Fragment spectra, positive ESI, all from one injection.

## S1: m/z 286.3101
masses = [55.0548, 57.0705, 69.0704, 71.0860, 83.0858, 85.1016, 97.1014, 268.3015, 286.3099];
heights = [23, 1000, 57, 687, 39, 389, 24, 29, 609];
ann = ["", "C4H9+", "C5H9+", "C5H11+", "", "C6H13+", "", "", "C18H40NO+ precursor"]
The ion is C18H40NO+. Confidence 1.00. It comes off at 5.6 min.

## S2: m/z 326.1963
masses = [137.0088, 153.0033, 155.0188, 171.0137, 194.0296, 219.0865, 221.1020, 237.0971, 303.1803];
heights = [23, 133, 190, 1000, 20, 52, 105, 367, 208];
No annotation. It comes off at 5.6 min.

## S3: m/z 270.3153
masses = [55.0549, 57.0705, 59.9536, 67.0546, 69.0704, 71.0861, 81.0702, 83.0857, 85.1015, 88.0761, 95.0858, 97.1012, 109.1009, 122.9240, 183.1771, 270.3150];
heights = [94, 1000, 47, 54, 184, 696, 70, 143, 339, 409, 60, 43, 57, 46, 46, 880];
ann = ["C4H7+", "C4H9+", "", "", "C5H9+", "C5H11+", "", "C6H11+", "C6H13+", "", "", "C7H13+", "", "", "", "C18H40N+ precursor"]
The ion is C18H40N+. Likely class: Organonitrogen compounds. Confidence 1.00. It comes off at 5.6 min.

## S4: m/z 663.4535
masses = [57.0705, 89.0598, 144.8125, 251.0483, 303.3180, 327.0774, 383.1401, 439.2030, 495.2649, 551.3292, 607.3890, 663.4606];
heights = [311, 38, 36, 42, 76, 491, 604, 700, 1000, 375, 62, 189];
Unknown. It comes off at 5.6 min.

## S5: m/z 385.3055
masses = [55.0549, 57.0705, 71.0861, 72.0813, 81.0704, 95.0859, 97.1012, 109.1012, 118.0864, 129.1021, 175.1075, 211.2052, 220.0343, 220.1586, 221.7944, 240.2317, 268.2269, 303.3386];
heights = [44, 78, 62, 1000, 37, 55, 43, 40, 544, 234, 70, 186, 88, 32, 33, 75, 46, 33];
ann = ["C4H7+", "C4H9+", "C5H11+", "C4H10N+", "", "C7H11+", "C7H13+", "C8H13+", "C5H12NO2+", "C6H13N2O+", "C7H15N2O3+", "C14H27O+", "", "", "", "C15H30NO+", "C16H30NO2+", ""]
Ion C21H41N2O4+, likely [M+H]+ of C21H40N2O4; structure open. Confidence 0.98. It comes off at 5.6 min.
Ranked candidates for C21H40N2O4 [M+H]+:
CCCCCCCCCCCCCC(=O)NCC(=O)NC(C(=O)O)C(C)C (in silico): 0.17
none of these: 0.83

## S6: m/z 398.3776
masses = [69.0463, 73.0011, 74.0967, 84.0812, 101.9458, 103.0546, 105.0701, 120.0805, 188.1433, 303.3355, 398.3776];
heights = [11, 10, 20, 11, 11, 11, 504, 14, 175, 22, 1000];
ann = ["", "", "", "", "", "", "C8H9+", "", "C13H18N+", "", "C28H48N+ precursor"]
Best ion formula, uncertain: C28H48N+. Confidence 0.81. It comes off at 5.7 min.

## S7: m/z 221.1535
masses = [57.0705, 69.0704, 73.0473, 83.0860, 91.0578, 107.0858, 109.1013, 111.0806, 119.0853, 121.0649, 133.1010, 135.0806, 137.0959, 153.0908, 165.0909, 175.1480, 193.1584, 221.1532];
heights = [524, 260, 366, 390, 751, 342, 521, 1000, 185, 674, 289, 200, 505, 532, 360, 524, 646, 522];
ann = ["C4H9+", "C5H9+", "", "C6H11+", "", "C8H11+", "C8H13+", "C7H11O+", "C9H11+", "C8H9O+", "C10H13+ (C4H8O2 lost)", "C9H11O+ (C5H10O lost)", "C9H13O+ (C5H8O lost)", "C9H13O2+ (C5H8 lost)", "C10H13O2+ (C4H8 lost)", "C13H19+ (CH2O2 lost)", "C13H21O+ (CO lost)", "C14H21O2+ precursor"]
The ion is C14H21O2+. Confidence 1.00. It comes off at 5.7 min.

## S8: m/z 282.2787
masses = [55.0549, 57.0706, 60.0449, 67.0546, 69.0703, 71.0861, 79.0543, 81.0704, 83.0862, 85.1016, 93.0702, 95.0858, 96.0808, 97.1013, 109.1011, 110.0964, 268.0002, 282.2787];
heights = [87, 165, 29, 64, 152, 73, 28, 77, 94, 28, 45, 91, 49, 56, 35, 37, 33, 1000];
ann = ["C4H7+", "C4H9+", "C2H6NO+", "C5H7+", "C5H9+", "C5H11+", "C6H7+", "C6H9+", "C6H11+", "C6H13+", "C7H9+", "C7H11+", "C6H10N+", "C7H13+", "C8H13+", "C7H12N+", "", "C18H36NO+ precursor"]
The ion is C18H36NO+. Confidence 1.00. It comes off at 5.8 min.

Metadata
Sample origin: Pseudomonas donghuensis
MS platform: Q Exactive HF
Run details: strain: SVBP6
Project: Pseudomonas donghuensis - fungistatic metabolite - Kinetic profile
